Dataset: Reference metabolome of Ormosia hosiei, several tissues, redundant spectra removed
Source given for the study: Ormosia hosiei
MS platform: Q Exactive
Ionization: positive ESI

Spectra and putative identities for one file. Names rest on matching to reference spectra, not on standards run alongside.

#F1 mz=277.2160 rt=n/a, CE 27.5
{"mz_array": [55.0551, 67.0550, 69.0706, 79.0549, 81.0705, 91.0547, 93.0704, 95.0860, 107.0858, 109.1015, 121.1013, 135.1168, 149.1324, 277.2159], "intensity_array": [150, 372, 171, 699, 408, 279, 999, 290, 505, 149, 460, 616, 236, 916], "assignment": ["C4H7+", "C5H7+", "C5H9+", "C6H7+", "C6H9+", "C7H7+", "C7H9+", "C7H11+", "C8H11+", "C8H13+", "C9H13+", "C10H15+", "C11H17+", "precursor"]}
Best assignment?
C18H30O3, seen as [M+H-H2O]+: FA 18:3;O.

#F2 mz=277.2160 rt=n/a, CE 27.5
{"mz_array": [55.0551, 67.0550, 71.0499, 79.0549, 81.0705, 91.0547, 93.0704, 95.0860, 105.0702, 107.0859, 121.1013, 135.1168, 149.1325, 277.2160], "intensity_array": [143, 320, 152, 430, 409, 244, 701, 355, 162, 397, 444, 334, 236, 999], "assignment": ["C4H7+", "C5H7+", "C4H7O+", "C6H7+", "C6H9+", "C7H7+", "C7H9+", "C7H11+", "C8H9+", "C8H11+", "C9H13+", "C10H15+", "C11H17+", "precursor"]}
Annotation?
The ion is C18H29O2+.

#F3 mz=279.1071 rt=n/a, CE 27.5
{"mz_array": [57.0343, 69.0343, 71.0499, 73.0291, 75.0447, 83.0497, 85.0290, 97.0288, 115.0391, 129.0547, 147.0651, 149.0233, 225.0754, 279.1085], "intensity_array": [220, 236, 179, 286, 126, 186, 999, 270, 240, 262, 173, 806, 214, 131], "assignment": ["C3H5O+", "C4H5O+", "C4H7O+", "C3H5O2+", "C3H7O2+", "C5H7O+", "C4H5O2+", "C5H5O2+", "C5H7O3+", "C6H9O3+", "C6H11O4+", "C8H5O3+", "C11H13O5+", "precursor"]}
Identity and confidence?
The ion is C11H19O8+.
Ranked candidates for C11H20O9 [M+H-H2O]+: CC1OC(OC2C(O)OCC(O)C2O)C(O)C(O)C1O, p=0.11; not listed, p=0.89

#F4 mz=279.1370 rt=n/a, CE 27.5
{"mz_array": [56.0503, 57.0707, 69.0707, 74.0607, 85.0402, 86.0970, 113.1076, 141.1021, 149.0233, 169.1335, 187.1076, 215.1389, 233.1317, 279.1371], "intensity_array": [420, 140, 100, 567, 150, 141, 176, 360, 999, 365, 137, 900, 297, 332], "assignment": ["C3H6N+", "C4H9+", "C5H9+", "C3H8NO+", "C3H5N2O+", "C5H12N+", "C6H13N2+", "C7H13N2O+", "C8H5O3+", "C9H17N2O+", "C8H15N2O3+", "C10H19N2O3+", "C10H21N2O2S+", "precursor"]}
Best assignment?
Likely formula C11H22N2O4S ([M+H]+, ion C11H23N2O4S+).
Ranked candidates for C11H22N2O4S [M+H]+: CCC(C)C(NC(=O)C(N)CCS(C)=O)C(=O)O (in silico), p=0.06; CC(C)CC(NC(=O)C(N)CCS(C)=O)C(=O)O (in silico), p=0.05; Ile-Met(O), CCC(C)C(N)C(=O)NC(CC[S+](C)[O-])C(=O)O, p=0.03; not listed, p=0.86

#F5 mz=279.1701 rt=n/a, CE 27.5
{"mz_array": [57.0707, 84.0814, 86.0970, 120.0810, 149.0233, 150.0912, 162.0912, 178.0860, 188.1069, 202.1226, 233.1648, 237.1230, 261.1597, 279.1701], "intensity_array": [142, 135, 250, 270, 951, 231, 56, 53, 77, 88, 119, 105, 357, 999], "assignment": ["C4H9+", "C5H10N+", "C5H12N+", "C8H10N+", "C8H5O3+", "C9H12NO+", "C10H12NO+", "C10H12NO2+", "C12H14NO+", "C13H16NO+", "C14H21N2O+", "C12H17N2O3+", "C15H21N2O2+", "precursor"]}
Identity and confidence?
The ion is C15H23N2O3+.

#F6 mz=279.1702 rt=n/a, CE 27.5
{"mz_array": [84.0813, 85.0291, 96.0812, 98.0968, 114.0917, 122.0603, 134.0964, 148.1120, 149.0233, 150.0914, 231.1491, 243.1492, 261.1598, 279.1701], "intensity_array": [12, 15, 28, 24, 29, 28, 15, 39, 16, 21, 44, 33, 71, 999], "assignment": ["C5H10N+", "C4H5O2+", "C6H10N+", "C6H12N+", "C6H12NO+", "C7H8NO+", "C9H12N+", "C10H14N+", "C8H5O3+", "C9H12NO+", "C14H19N2O+", "C15H19N2O+", "C15H21N2O2+", "precursor"]}
Identity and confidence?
Likely formula C15H22N2O3 ([M+H]+, ion C15H23N2O3+).

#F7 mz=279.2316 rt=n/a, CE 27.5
{"mz_array": [55.0551, 67.0550, 69.0706, 79.0548, 81.0705, 83.0861, 93.0704, 95.0860, 107.0858, 109.1015, 123.1170, 137.1324, 149.0233, 279.2316], "intensity_array": [62, 931, 94, 87, 999, 57, 65, 807, 64, 550, 360, 122, 179, 565], "assignment": ["C4H7+", "C5H7+", "C5H9+", "C6H7+", "C6H9+", "C6H11+", "C7H9+", "C7H11+", "C8H11+", "C8H13+", "C9H15+", "C10H17+", "", "precursor"]}
What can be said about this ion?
The ion is C18H31O2+.

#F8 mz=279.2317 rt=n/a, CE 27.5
{"mz_array": [55.0551, 67.0550, 69.0706, 79.0549, 81.0705, 93.0704, 95.0860, 107.0858, 109.1015, 123.1170, 137.1324, 149.0233, 173.1326, 279.2317], "intensity_array": [76, 980, 95, 105, 999, 97, 855, 71, 271, 166, 135, 264, 68, 341], "assignment": ["C4H7+", "C5H7+", "C5H9+", "C6H7+", "C6H9+", "C7H9+", "C7H11+", "C8H11+", "C8H13+", "C9H15+", "C10H17+", "", "", "precursor"]}
What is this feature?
The ion is C18H31O2+.

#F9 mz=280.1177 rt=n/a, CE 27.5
{"mz_array": [89.0391, 117.0338, 145.0284, 149.0236, 149.0598, 150.0268, 177.0546], "intensity_array": [47, 207, 541, 47, 70, 45, 999], "assignment": ["C7H5+", "C8H5O+", "C9H5O2+", "C8H5O3+", "C9H9O2+", "", "C10H9O3+"]}
What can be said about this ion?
The ion is C14H18NO5+.

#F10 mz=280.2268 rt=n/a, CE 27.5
{"mz_array": [62.0608, 67.0550, 69.0343, 79.0549, 81.0705, 91.0547, 93.0704, 95.0860, 107.0858, 121.1013, 135.0804, 149.0234, 150.0268, 280.2283], "intensity_array": [999, 153, 67, 129, 140, 111, 122, 109, 207, 93, 147, 139, 130, 302], "assignment": ["C2H8NO+", "C5H7+", "C4H5O+", "C6H7+", "C6H9+", "C7H7+", "C7H9+", "C7H11+", "C8H11+", "C9H13+", "C9H11O+", "", "", "precursor"]}
Annotation?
[M+H]+ of NAE 15:3, C17H29NO2 (rule-based lipid annotation).

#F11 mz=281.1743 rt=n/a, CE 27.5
{"mz_array": [55.0551, 57.0343, 67.0550, 79.0549, 81.0705, 83.0498, 91.0547, 93.0704, 95.0860, 105.0702, 119.0857, 147.1167, 171.1167, 281.1742], "intensity_array": [329, 296, 731, 999, 646, 338, 687, 662, 378, 516, 333, 410, 340, 695], "assignment": ["C4H7+", "C3H5O+", "C5H7+", "C6H7+", "C6H9+", "C5H7O+", "C7H7+", "C7H9+", "C7H11+", "C8H9+", "C9H11+", "C11H15+", "C13H15+", "precursor"]}
What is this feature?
The ion is C16H25O4+.

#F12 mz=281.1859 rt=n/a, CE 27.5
{"mz_array": [67.0549, 70.0659, 72.0815, 84.0814, 91.0547, 93.0704, 114.0553, 119.0858, 168.1384, 209.1285, 223.1440, 239.1392, 263.1758, 281.1858], "intensity_array": [34, 32, 62, 46, 95, 64, 46, 103, 33, 133, 66, 48, 34, 999], "assignment": ["C5H7+", "C4H8N+", "C4H10N+", "C5H10N+", "C7H7+", "C7H9+", "C5H8NO2+", "C9H11+", "C10H18NO+", "C11H17N2O2+", "C12H19N2O2+", "C12H19N2O3+", "C15H23N2O2+", "precursor"]}
What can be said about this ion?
Tentative composition C15H25N2O3+.

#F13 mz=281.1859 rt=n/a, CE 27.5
{"mz_array": [70.0659, 72.0815, 81.0705, 84.0815, 96.0813, 98.0968, 110.0968, 114.0917, 124.1122, 150.1276, 210.1124, 239.1389, 263.1753, 281.1856], "intensity_array": [46, 39, 36, 33, 41, 320, 31, 36, 422, 42, 68, 341, 283, 999], "assignment": ["C4H8N+", "C4H10N+", "C6H9+", "C5H10N+", "C6H10N+", "C6H12N+", "C7H12N+", "C6H12NO+", "C8H14N+", "C10H16N+", "C11H16NO3+", "C12H19N2O3+", "C15H23N2O2+", "precursor"]}
Which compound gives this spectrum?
The ion is C15H25N2O3+.

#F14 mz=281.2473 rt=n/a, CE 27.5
{"mz_array": [55.0551, 57.0707, 67.0551, 69.0706, 81.0705, 83.0861, 93.0705, 95.0860, 97.1016, 109.1016, 111.1172, 133.1010, 245.2264, 263.2369], "intensity_array": [609, 354, 467, 999, 761, 849, 322, 717, 791, 435, 336, 329, 649, 627], "assignment": ["C4H7+", "C4H9+", "C5H7+", "C5H9+", "C6H9+", "C6H11+", "C7H9+", "C7H11+", "C7H13+", "C8H13+", "C8H15+", "C10H13+", "C18H29+", "C18H31O+"]}
What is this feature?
The ion is C18H33O2+.

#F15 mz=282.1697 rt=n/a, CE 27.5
{"mz_array": [55.0185, 67.0550, 70.0659, 71.0499, 81.0706, 95.0496, 98.0969, 113.0600, 124.1122, 141.0546, 142.1225, 240.1229, 264.1591, 282.1699], "intensity_array": [22, 43, 37, 49, 32, 159, 102, 212, 294, 405, 71, 28, 55, 999], "assignment": ["C3H3O+", "C5H7+", "C4H8N+", "C4H7O+", "C6H9+", "C6H7O+", "C6H12N+", "C6H9O2+", "C8H14N+", "C7H9O3+", "C8H16NO+", "C12H18NO4+", "C15H22NO3+", "precursor"]}
Annotation?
The ion is C15H24NO4+.

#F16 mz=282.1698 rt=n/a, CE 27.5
{"mz_array": [67.0550, 70.0659, 71.0499, 72.0815, 79.0547, 81.0705, 95.0496, 98.0969, 113.0600, 124.1122, 141.0545, 142.1225, 264.1595, 282.1697], "intensity_array": [38, 33, 42, 29, 25, 74, 142, 192, 213, 517, 384, 71, 61, 999], "assignment": ["C5H7+", "C4H8N+", "C4H7O+", "C4H10N+", "C6H7+", "C6H9+", "C6H7O+", "C6H12N+", "C6H9O2+", "C8H14N+", "C7H9O3+", "C8H16NO+", "C15H22NO3+", "precursor"]}
Best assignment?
The ion is C15H24NO4+.

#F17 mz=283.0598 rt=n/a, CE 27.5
{"mz_array": [55.0187, 68.9978, 91.0548, 119.0494, 121.0286, 137.0233, 141.0182, 155.0340, 165.0183, 181.0644, 183.0289, 229.0489, 255.0652, 283.0599], "intensity_array": [22, 9, 11, 16, 69, 24, 49, 8, 80, 10, 84, 10, 22, 999], "assignment": ["C3H3O+", "C3HO2+", "", "C8H7O+", "C7H5O2+", "C7H5O3+", "C6H5O4+", "", "C8H5O4+", "C13H9O+", "C8H7O5+", "C13H9O4+", "C15H11O4+", "precursor"]}
Which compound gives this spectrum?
Tentative composition C16H11O5+.

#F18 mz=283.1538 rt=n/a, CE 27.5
{"mz_array": [55.0550, 57.0344, 67.0550, 79.0549, 81.0705, 83.0498, 83.0862, 93.0705, 107.0859, 121.1014, 135.1170, 145.1012, 163.1116, 283.1533], "intensity_array": [429, 373, 311, 419, 448, 287, 247, 515, 261, 239, 277, 363, 634, 999], "assignment": ["C4H7+", "C3H5O+", "C5H7+", "C6H7+", "C6H9+", "C5H7O+", "C6H11+", "C7H9+", "C8H11+", "C9H13+", "C10H15+", "C11H13+", "C11H15O+", "precursor"]}
Identity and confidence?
Likely formula C15H22O5 ([M+H]+, ion C15H23O5+).

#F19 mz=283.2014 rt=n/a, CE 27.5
{"mz_array": [70.0659, 97.0652, 98.0968, 124.1122, 125.0598, 138.0549, 142.0862, 150.0913, 180.1017, 211.1439, 223.1439, 241.1546, 265.1908, 283.2013], "intensity_array": [105, 278, 177, 310, 338, 38, 109, 219, 154, 201, 116, 78, 374, 999], "assignment": ["C4H8N+", "C6H9O+", "C6H12N+", "C8H14N+", "C7H9O2+", "C7H8NO2+", "C7H12NO2+", "C9H12NO+", "C10H14NO2+", "C11H19N2O2+", "C12H19N2O2+", "C12H21N2O3+", "C15H25N2O2+", "precursor"]}
What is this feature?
The ion is C15H27N2O3+.

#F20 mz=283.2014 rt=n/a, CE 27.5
{"mz_array": [70.0658, 81.0705, 97.0653, 98.0968, 124.1122, 125.0598, 142.0862, 150.0913, 180.1019, 211.1440, 223.1438, 241.1546, 265.1910, 283.2014], "intensity_array": [108, 30, 221, 160, 212, 353, 113, 301, 204, 259, 77, 111, 274, 999], "assignment": ["C4H8N+", "C6H9+", "C6H9O+", "C6H12N+", "C8H14N+", "C7H9O2+", "C7H12NO2+", "C9H12NO+", "C10H14NO2+", "C11H19N2O2+", "C12H19N2O2+", "C12H21N2O3+", "C15H25N2O2+", "precursor"]}
Best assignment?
The ion is C15H27N2O3+.

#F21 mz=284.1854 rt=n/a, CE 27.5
{"mz_array": [55.0186, 70.0659, 72.0815, 81.0705, 97.0652, 98.0968, 124.1122, 125.0599, 147.0437, 212.1281, 224.1279, 242.1385, 266.1715, 284.1843], "intensity_array": [37, 273, 64, 63, 283, 145, 303, 239, 40, 320, 132, 273, 100, 999], "assignment": ["C3H3O+", "C4H8N+", "C4H10N+", "C6H9+", "C6H9O+", "C6H12N+", "C8H14N+", "C7H9O2+", "C9H7O2+", "C11H18NO3+", "C12H18NO3+", "C12H20NO4+", "", "precursor"]}
Which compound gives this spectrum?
The ion is C15H26NO4+.

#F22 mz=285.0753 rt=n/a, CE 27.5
{"mz_array": [105.0703, 123.0442, 163.0753, 165.0699, 170.0209, 183.0805, 211.0756, 221.0591, 225.0908, 229.0857, 253.0860, 269.0439, 270.0519, 285.0755], "intensity_array": [56, 248, 158, 42, 53, 54, 52, 38, 65, 101, 143, 38, 63, 999], "assignment": ["C8H9+", "C7H7O2+", "", "C13H9+", "C7H6O5+•", "C13H11O+", "C14H11O2+", "C15H9O2+", "", "C14H13O3+", "", "C15H9O5+", "C15H10O5+•", "precursor"]}
Annotation?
The ion is C16H13O5+.

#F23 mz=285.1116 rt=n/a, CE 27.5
{"mz_array": [79.0549, 91.0547, 95.0496, 105.0702, 117.0701, 123.0442, 133.0649, 145.0648, 147.0804, 163.0753, 175.0753, 253.0857, 267.1011, 285.1117], "intensity_array": [52, 78, 88, 160, 55, 999, 51, 67, 62, 812, 133, 75, 47, 725], "assignment": ["C6H7+", "C7H7+", "C6H7O+", "C8H9+", "C9H9+", "C7H7O2+", "C9H9O+", "C10H9O+", "C10H11O+", "C10H11O2+", "C11H11O2+", "C16H13O3+", "C17H15O3+", "precursor"]}
Identity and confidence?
Likely formula C17H16O4 ([M+H]+, ion C17H17O4+).

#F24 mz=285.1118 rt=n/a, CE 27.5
{"mz_array": [79.0548, 91.0547, 95.0496, 105.0702, 115.0543, 117.0699, 123.0441, 133.0648, 145.0645, 147.0803, 163.0752, 175.0753, 285.1115], "intensity_array": [44, 73, 63, 122, 41, 44, 999, 51, 69, 50, 787, 119, 669], "assignment": ["", "", "", "", "", "", "C7H7O2+", "C9H9O+", "C10H9O+", "C10H11O+", "C10H11O2+", "C11H11O2+", "precursor"]}
What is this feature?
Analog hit: Claussequinone | COC1=CC(=O)C(C2COc3cc(O)ccc3C2)=CC1=O | [M+H]+ | delta -1.9793 | +CH2 -O. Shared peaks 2, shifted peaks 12. Likely C17H16O4, observed as [M+H]+. Treat the relationship as a lead only.

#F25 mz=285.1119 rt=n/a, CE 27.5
{"mz_array": [67.0549, 91.0549, 95.0497, 105.0703, 115.0546, 117.0702, 123.0442, 133.0650, 145.0649, 147.0803, 163.0754, 175.0755, 268.1095, 285.1117], "intensity_array": [48, 82, 62, 152, 50, 53, 999, 54, 70, 48, 701, 113, 63, 676], "assignment": ["C5H7+", "C7H7+", "C6H7O+", "C8H9+", "C9H7+", "C9H9+", "C7H7O2+", "C9H9O+", "C10H9O+", "C10H11O+", "C10H11O2+", "C11H11O2+", "", "precursor"]}
Identity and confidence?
Likely formula C17H16O4 ([M+H]+, ion C17H17O4+).

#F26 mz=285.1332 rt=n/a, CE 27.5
{"mz_array": [70.0658, 72.0815, 91.0547, 93.0704, 103.0546, 121.0649, 147.0439, 149.0597, 161.0594, 166.0626, 167.0703, 181.0858, 211.0963, 268.1098], "intensity_array": [56, 129, 148, 116, 99, 223, 181, 339, 53, 67, 999, 557, 553, 104], "assignment": ["", "", "C7H7+", "C7H9+", "C8H7+", "C8H9O+", "C9H7O2+", "C9H9O2+", "", "", "C9H11O3+", "C10H13O3+", "C11H15O4+", ""]}
Annotation?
Likely formula C14H20O6 ([M+H]+, ion C14H21O6+).

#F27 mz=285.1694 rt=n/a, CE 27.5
{"mz_array": [57.0344, 67.0550, 69.0706, 79.0550, 81.0705, 91.0547, 95.0861, 105.0703, 119.0858, 121.1013, 123.1170, 147.1168, 165.1275, 285.1693], "intensity_array": [223, 362, 237, 187, 999, 308, 249, 412, 324, 270, 312, 881, 430, 788], "assignment": ["C3H5O+", "C5H7+", "C5H9+", "C6H7+", "C6H9+", "C7H7+", "C7H11+", "C8H9+", "C9H11+", "C9H13+", "C9H15+", "C11H15+", "C11H17O+", "precursor"]}
Which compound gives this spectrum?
The ion is C15H25O5+.

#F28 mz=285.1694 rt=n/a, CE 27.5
{"mz_array": [57.0344, 67.0550, 69.0707, 79.0549, 81.0705, 91.0548, 95.0861, 105.0703, 119.0857, 121.1014, 123.1170, 147.1168, 165.1275, 285.1694], "intensity_array": [204, 328, 199, 189, 999, 269, 196, 400, 291, 210, 305, 814, 440, 770], "assignment": ["C3H5O+", "C5H7+", "C5H9+", "C6H7+", "C6H9+", "C7H7+", "C7H11+", "C8H9+", "C9H11+", "C9H13+", "C9H15+", "C11H15+", "C11H17O+", "precursor"]}
Best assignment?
The ion is C15H25O5+.

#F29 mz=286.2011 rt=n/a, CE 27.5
{"mz_array": [58.0660, 70.0659, 81.0706, 85.0290, 98.0967, 127.0393, 138.0549, 196.1333, 214.1438, 226.1436, 244.1543, 268.1543, 268.1904, 286.2006], "intensity_array": [140, 56, 32, 79, 57, 32, 42, 127, 163, 125, 317, 34, 104, 999], "assignment": ["C3H8N+", "C4H8N+", "C6H9+", "C4H5O2+", "C6H12N+", "C6H7O3+", "C7H8NO2+", "C11H18NO2+", "C11H20NO3+", "C12H20NO3+", "C12H22NO4+", "", "C15H26NO3+", "precursor"]}
Best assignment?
The ion is C15H28NO4+.

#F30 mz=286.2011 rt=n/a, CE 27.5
{"mz_array": [58.0659, 70.0658, 72.0814, 81.0705, 84.0812, 98.0968, 112.0758, 124.0394, 196.1330, 214.1436, 226.1436, 244.1543, 268.1906, 286.2010], "intensity_array": [152, 76, 30, 34, 28, 57, 25, 129, 155, 211, 149, 388, 113, 999], "assignment": ["C3H8N+", "C4H8N+", "C4H10N+", "C6H9+", "C5H10N+", "C6H12N+", "C6H10NO+", "C6H6NO2+", "C11H18NO2+", "C11H20NO3+", "C12H20NO3+", "C12H22NO4+", "C15H26NO3+", "precursor"]}
Identity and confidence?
The ion is C15H28NO4+.

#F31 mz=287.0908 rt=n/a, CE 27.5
{"mz_array": [67.0186, 69.0342, 83.0498, 85.0290, 91.0548, 95.0496, 111.0443, 119.0493, 123.0440, 141.0181, 147.0440, 167.0339, 185.0441, 287.0910], "intensity_array": [47, 47, 140, 66, 88, 69, 105, 223, 56, 63, 541, 999, 49, 887], "assignment": ["C4H3O+", "", "", "", "C7H7+", "C6H7O+", "C6H7O2+", "C8H7O+", "C7H7O2+", "", "C9H7O2+", "C8H7O4+", "C8H9O5+", "precursor"]}
What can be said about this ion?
C16H14O5, [M+H]+: Sakuranetin or an isomer (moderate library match). COc1cc(O)c2c(c1)OC(c1ccc(O)cc1)CC2=O

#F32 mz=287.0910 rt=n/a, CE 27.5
{"mz_array": [95.0496, 123.0442, 147.0439, 153.0546, 287.0910], "intensity_array": [62, 999, 103, 161, 147], "assignment": ["C6H7O+", "C7H7O2+", "C9H7O2+", "C8H9O3+", "precursor"]}
Best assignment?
Likely formula C16H14O5 ([M+H]+, ion C16H15O5+).
Ranked candidates for C16H14O5 [M+H]+: Melilitocarpan B, COc1ccc2c(c1O)OCC1c3ccc(O)cc3OC21, p=0.13; Nissicarpin, COc1cc(O)c2c(c1)OC1c3ccc(O)cc3OCC21, p=0.04; COc1cc(O)c2c(c1)OCC1c3ccc(O)cc3OC21, p=0.03; not listed, p=0.80

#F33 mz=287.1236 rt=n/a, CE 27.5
{"mz_array": [85.0290, 88.0399, 112.0760, 114.0553, 130.0500, 142.0865, 186.0760, 287.1237], "intensity_array": [66, 115, 41, 72, 113, 40, 999, 380], "assignment": ["C4H5O2+", "C3H6NO2+", "C6H10NO+", "C5H8NO2+", "C5H8NO3+", "C7H12NO2+", "C8H12NO4+", "precursor"]}
Best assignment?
The ion is C12H19N2O6+.
Ranked candidates: Deoxymugineic acid (DMA), O=C(O)C(O)CCNC(CCN1CCC1C(=O)O)C(=O)O as [M+H-H2O]+, p=0.20; O=C(O)C1CCN1CCC(C(=O)O)N1CCC1C(=O)O as [M+H]+ (in silico), p=0.15; not listed, p=0.65
